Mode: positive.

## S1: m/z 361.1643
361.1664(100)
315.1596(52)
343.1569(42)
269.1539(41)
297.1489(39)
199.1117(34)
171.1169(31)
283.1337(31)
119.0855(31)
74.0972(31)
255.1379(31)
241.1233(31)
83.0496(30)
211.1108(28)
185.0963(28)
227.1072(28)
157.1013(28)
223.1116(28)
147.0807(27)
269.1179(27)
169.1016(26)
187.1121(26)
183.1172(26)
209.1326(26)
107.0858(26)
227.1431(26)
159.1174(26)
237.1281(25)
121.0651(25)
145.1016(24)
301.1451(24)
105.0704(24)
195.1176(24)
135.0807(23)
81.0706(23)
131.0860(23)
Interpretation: The ion is C20H25O6+. Elutes at 320 s.

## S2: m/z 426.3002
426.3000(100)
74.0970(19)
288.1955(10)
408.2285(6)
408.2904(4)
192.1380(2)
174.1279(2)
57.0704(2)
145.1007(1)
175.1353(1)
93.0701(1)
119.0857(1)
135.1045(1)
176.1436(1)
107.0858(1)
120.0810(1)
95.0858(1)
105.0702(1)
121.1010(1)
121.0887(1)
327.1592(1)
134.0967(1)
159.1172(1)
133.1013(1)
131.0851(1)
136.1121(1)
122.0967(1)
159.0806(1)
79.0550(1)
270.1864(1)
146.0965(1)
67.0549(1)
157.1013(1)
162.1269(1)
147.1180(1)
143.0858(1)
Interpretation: The ion is C27H40NO3+. Elutes at 322 s.

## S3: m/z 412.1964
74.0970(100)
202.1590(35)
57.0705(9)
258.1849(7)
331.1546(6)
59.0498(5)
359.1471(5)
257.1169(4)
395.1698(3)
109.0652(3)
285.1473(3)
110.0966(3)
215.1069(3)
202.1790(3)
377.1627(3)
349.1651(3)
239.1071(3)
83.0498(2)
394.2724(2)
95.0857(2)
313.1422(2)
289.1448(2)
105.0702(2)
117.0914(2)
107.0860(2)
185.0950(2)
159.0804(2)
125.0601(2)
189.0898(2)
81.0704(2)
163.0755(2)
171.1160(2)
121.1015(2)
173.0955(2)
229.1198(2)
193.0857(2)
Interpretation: The ion is C20H30NO8+. Elutes at 323 s.

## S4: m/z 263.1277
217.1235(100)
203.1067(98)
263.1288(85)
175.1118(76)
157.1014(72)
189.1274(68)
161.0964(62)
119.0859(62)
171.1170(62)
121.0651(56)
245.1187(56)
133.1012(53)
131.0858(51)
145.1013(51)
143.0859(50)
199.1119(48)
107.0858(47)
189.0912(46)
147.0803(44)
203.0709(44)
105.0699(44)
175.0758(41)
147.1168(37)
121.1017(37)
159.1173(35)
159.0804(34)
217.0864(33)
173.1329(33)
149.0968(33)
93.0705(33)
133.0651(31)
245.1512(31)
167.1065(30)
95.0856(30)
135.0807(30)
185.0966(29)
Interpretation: Level 3: related to the [M+H]+ ion of Terrecyclic Acid, C=C1C(=O)CC2C3CCC(C(=O)O)C12CC3(C)C, with +O -H2 (+13.9793 Da). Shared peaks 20, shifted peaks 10. Ion C15H19O4+, neutral C15H18O4. Treat the relationship as a lead only. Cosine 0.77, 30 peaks. Elutes at 324 s.

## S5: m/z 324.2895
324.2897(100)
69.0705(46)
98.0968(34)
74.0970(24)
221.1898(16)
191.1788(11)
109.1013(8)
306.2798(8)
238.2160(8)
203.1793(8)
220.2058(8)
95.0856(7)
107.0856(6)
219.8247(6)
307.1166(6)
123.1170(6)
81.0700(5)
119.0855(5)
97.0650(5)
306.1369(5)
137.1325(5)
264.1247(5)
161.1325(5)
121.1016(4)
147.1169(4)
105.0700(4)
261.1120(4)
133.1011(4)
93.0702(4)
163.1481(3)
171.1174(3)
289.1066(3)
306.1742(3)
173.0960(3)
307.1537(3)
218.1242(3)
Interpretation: Ion C20H38NO2+, likely [M+H]+ of C20H37NO2; structure open. Elutes at 325 s.

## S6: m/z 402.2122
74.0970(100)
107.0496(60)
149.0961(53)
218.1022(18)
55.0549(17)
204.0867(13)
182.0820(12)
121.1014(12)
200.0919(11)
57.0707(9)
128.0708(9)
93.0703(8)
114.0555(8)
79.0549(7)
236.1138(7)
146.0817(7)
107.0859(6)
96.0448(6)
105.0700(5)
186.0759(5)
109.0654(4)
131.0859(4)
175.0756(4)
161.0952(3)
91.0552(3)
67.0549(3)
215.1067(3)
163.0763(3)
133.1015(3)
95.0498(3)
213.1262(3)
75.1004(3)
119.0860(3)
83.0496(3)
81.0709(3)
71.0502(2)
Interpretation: Ion C19H32NO8+, likely [M+H]+ of C19H31NO8; structure open. Elutes at 328 s.

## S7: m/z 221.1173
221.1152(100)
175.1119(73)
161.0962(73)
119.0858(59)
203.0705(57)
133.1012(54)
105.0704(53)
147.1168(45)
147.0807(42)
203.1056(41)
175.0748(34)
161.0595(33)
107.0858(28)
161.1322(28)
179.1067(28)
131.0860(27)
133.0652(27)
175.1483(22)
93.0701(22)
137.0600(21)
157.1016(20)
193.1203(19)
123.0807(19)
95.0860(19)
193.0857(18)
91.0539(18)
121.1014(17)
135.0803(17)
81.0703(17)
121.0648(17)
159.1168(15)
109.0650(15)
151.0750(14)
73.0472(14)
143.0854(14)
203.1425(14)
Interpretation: No annotation. Elutes at 335 s.

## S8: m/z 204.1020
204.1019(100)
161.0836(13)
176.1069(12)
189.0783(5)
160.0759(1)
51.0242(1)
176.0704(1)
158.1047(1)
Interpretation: The ion is C12H14NO2+. Elutes at 336 s.

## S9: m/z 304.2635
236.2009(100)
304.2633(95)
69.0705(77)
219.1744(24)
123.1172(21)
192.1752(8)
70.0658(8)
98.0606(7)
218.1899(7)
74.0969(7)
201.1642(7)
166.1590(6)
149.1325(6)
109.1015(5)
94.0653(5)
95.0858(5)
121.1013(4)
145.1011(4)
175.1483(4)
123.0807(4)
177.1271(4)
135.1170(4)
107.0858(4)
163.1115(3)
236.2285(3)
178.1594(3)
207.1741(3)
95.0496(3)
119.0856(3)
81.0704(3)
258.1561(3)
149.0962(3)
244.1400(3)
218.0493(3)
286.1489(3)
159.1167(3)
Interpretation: Ion C20H34NO+, likely [M+H]+ of C20H33NO; structure open. Elutes at 340 s.

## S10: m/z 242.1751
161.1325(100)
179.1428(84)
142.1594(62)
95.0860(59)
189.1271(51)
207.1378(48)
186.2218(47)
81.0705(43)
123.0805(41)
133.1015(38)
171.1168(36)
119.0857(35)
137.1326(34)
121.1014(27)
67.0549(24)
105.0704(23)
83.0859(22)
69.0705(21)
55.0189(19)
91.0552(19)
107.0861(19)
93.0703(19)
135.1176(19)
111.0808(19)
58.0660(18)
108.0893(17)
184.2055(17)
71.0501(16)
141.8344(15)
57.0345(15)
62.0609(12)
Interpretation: The ion is C13H24NO3+. Elutes at 345 s.

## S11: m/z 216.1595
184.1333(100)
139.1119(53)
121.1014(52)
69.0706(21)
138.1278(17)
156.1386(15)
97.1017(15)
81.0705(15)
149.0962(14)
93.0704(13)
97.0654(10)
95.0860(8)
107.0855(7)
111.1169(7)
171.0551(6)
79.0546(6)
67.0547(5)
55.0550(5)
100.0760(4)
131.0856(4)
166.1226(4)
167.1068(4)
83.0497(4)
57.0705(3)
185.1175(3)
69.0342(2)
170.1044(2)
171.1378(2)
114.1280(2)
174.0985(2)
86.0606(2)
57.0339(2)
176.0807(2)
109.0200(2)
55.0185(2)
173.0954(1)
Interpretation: Ion C11H22NO3+, likely [M+H]+ of C11H21NO3; structure open. Class: Fatty Acyls. Elutes at 348 s.

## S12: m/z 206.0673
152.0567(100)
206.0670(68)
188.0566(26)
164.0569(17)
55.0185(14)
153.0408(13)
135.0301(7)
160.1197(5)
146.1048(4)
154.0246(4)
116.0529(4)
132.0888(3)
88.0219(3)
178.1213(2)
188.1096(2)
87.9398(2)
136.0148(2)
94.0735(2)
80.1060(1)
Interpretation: Ion C8H8N5O2+, likely [M+H]+ of C8H7N5O2; structure open. Elutes at 353 s.
Candidates for C8H7N5O2 [M+H]+, with the chance of each: N-(6-oxo-1,7-dihydropurin-2-yl)prop-2-enamide, C=CC(=O)Nc1nc2nc[nH]c2c(=O)[nH]1, p=10% | 3-[(6-oxo-1,7-dihydropurin-2-yl)amino]prop-2-enal, O=CC=CNc1nc2nc[nH]c2c(=O)[nH]1, p=4% | none of these, p=86%

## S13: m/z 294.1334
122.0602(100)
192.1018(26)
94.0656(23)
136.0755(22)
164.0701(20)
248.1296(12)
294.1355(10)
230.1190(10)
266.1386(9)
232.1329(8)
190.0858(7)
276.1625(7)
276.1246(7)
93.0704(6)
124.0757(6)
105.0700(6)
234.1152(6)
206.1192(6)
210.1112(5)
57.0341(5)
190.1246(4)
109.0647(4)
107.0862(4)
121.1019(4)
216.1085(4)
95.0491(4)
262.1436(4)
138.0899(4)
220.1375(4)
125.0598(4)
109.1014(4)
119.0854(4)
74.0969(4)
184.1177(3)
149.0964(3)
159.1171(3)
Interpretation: The ion is C15H20NO5+. Elutes at 354 s.

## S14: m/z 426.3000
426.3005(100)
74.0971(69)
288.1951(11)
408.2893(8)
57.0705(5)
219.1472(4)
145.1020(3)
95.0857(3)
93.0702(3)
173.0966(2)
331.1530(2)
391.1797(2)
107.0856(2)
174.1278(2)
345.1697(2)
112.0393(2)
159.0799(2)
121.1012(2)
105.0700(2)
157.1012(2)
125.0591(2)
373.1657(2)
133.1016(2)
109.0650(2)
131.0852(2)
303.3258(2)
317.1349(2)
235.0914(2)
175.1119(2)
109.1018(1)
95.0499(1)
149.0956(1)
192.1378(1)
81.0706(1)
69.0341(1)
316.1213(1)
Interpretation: The ion is C27H40NO3+. Elutes at 356 s.

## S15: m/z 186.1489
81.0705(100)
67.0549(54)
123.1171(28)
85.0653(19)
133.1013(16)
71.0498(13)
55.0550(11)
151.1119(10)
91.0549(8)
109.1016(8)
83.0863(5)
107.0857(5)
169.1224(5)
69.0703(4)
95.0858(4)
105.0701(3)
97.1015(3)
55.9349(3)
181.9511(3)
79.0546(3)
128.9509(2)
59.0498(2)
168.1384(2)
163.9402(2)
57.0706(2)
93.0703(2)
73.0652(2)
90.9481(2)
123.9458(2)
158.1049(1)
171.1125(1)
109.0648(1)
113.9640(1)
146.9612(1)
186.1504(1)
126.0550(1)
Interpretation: The ion is C10H20NO2+. Elutes at 360 s.

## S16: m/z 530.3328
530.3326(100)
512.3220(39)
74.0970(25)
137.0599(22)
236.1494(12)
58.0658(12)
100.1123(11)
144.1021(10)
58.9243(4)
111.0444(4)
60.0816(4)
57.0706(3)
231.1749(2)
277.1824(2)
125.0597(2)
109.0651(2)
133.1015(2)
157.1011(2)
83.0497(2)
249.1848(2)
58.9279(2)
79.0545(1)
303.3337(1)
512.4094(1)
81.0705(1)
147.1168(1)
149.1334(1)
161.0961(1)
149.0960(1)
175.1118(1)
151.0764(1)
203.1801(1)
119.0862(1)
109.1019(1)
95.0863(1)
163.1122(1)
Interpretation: Best formula C27H47NO9 as [M+H]+; not identified further. Elutes at 363 s.

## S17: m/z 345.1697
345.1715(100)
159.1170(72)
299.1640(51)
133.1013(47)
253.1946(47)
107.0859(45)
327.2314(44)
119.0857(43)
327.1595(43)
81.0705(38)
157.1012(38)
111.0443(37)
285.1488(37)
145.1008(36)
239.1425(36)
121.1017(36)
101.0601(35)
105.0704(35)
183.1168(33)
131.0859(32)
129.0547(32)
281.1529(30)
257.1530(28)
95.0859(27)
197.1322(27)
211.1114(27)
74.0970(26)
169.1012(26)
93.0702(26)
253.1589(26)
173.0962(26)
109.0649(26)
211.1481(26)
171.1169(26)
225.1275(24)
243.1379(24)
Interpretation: The ion is C20H25O5+. Elutes at 364 s.

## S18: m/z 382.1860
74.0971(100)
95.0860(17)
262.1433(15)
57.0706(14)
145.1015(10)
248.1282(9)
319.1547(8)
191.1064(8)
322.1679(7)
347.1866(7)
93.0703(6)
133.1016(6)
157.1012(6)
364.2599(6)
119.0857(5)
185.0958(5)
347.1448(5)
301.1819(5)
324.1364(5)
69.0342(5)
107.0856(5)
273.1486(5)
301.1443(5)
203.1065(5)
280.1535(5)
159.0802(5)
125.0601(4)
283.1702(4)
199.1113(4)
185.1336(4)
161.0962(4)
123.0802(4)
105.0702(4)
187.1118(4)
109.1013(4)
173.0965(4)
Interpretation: The ion is C19H28NO7+. Elutes at 365 s.

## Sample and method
Source given for the study: environmental samples
MS platform: Q Exactive HF
Preparation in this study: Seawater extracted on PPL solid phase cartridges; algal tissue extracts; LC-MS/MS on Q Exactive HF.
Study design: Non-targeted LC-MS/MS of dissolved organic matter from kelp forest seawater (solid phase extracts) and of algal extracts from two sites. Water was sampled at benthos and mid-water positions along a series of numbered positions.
Setting: kelp forest site 2
Extract: PPL solid phase extraction
Material: seawater dissolved organic matter
Water position: Mid_water
Project: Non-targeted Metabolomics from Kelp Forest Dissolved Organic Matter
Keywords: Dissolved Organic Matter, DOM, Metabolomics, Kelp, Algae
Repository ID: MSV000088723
